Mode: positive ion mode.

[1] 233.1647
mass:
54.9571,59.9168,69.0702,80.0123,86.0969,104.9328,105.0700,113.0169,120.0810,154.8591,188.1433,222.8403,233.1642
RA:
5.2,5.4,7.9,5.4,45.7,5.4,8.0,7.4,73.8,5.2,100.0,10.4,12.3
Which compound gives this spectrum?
Ion formula C14H21N2O+; adduct and structure open. Class: Carboxylic acids and derivatives. tR 180 s.
Peak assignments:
  233.1642 C14H21N2O+ precursor
  188.1433 C13H18N+
  120.0810 C8H10N+
  105.0700 C8H9+
  86.0969 C5H12N+
  80.0123 C4H2NO+
  69.0702 C5H9+

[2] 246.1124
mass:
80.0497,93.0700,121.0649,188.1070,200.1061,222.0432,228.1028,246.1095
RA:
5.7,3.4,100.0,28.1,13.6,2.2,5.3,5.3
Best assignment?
Ion formula C14H16NO3+; adduct and structure open. tR 184 s.
Peak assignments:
  228.1028 C14H14NO2+
  188.1070 C12H14NO+
  121.0649 C8H9O+
  80.0497 C5H6N+

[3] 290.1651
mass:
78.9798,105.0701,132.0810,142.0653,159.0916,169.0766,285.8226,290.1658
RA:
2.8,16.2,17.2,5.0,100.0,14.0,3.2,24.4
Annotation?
Ion C19H20N3+, likely [M+H]+ of C19H19N3; structure open. tR 187 s.
Peak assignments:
  290.1658 C19H20N3+ precursor
  169.0766 C11H9N2+
  159.0916 C10H11N2+
  142.0653 C10H8N+
  132.0810 C9H10N+
  105.0701 C8H9+

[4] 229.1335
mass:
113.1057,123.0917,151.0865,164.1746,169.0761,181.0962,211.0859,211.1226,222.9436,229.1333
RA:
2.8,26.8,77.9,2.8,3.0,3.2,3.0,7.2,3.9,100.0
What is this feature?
Ion C14H17N2O+, likely [M+H]+ of C14H16N2O; structure open. tR 195 s.
Peak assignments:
  229.1333 C14H17N2O+ precursor
  211.1226 C14H15N2+
  151.0865 C8H11N2O+
  123.0917 C7H11N2+

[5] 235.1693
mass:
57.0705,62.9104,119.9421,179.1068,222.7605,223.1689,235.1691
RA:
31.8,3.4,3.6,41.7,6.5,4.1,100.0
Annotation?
Ion C15H23O2+, likely [M+H]+ of C15H22O2; structure open. tR 222 s.
Chance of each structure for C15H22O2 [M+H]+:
  0.35 3,5-Ditert-butyl-4-hydroxybenzaldehyde, CC(C)(C)c1cc(C=O)cc(C(C)(C)C)c1O
  0.05 3,5-Di-tert-butylsalicylaldehyde, CC(C)(C)c1cc(C=O)c(O)c(C(C)(C)C)c1
  0.04 1-(4-butoxyphenyl)pentan-1-one, CCCCOc1ccc(C(=O)CCCC)cc1
  0.56 not listed
Peak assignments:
  235.1691 C15H23O2+ precursor
  179.1068 C11H15O2+
  57.0705 C4H9+

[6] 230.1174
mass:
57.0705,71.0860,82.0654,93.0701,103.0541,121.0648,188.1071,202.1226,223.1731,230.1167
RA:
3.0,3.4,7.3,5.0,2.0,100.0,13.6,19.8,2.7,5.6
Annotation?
Ion C14H16NO2+, likely [M+H]+ of C14H15NO2; structure open. tR 230 s.
Chance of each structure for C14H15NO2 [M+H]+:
  0.12 Cc1ccc(C=O)n1CCc1ccc(O)cc1 (in silico)
  0.88 not listed
Peak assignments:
  230.1167 C14H16NO2+ precursor
  202.1226 C13H16NO+
  188.1071 C12H14NO+
  121.0648 C8H9O+
  93.0701 C7H9+
  82.0654 C5H8N+

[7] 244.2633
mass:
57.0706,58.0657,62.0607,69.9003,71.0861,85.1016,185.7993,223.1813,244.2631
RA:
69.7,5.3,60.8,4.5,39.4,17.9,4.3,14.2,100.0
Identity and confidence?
Ion C15H34NO+, likely [M+H]+ of C15H33NO; structure open. tR 232 s.
Chance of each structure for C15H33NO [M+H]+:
  0.16 2-(tridecan-2-ylamino)ethanol, CCCCCCCCCCCC(C)NCCO
  0.84 not listed
Peak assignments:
  244.2631 C15H34NO+ precursor
  85.1016 C6H13+
  71.0861 C5H11+
  62.0607 C2H8NO+
  58.0657 C3H8N+
  57.0706 C4H9+

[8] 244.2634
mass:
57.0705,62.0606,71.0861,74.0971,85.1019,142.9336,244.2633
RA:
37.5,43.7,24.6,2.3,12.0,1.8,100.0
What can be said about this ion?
Ion C15H34NO+, likely [M+H]+ of C15H33NO; structure open. tR 238 s.
Chance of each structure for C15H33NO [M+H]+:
  0.16 2-(tridecan-2-ylamino)ethanol, CCCCCCCCCCCC(C)NCCO
  0.84 not listed
Peak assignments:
  244.2633 C15H34NO+ precursor
  85.1019 C6H13+
  74.0971 C4H12N+
  71.0861 C5H11+
  62.0606 C2H8NO+
  57.0705 C4H9+

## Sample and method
Source: Pseudomonas donghuensis
MS platform: Q Exactive HF
Strain: SVBP6
Genotype: wild type
Study: Pseudomonas donghuensis - fungistatic metabolite - Kinetic profile
Keywords: Natural compounds, rhizobacteria, Membrane protein
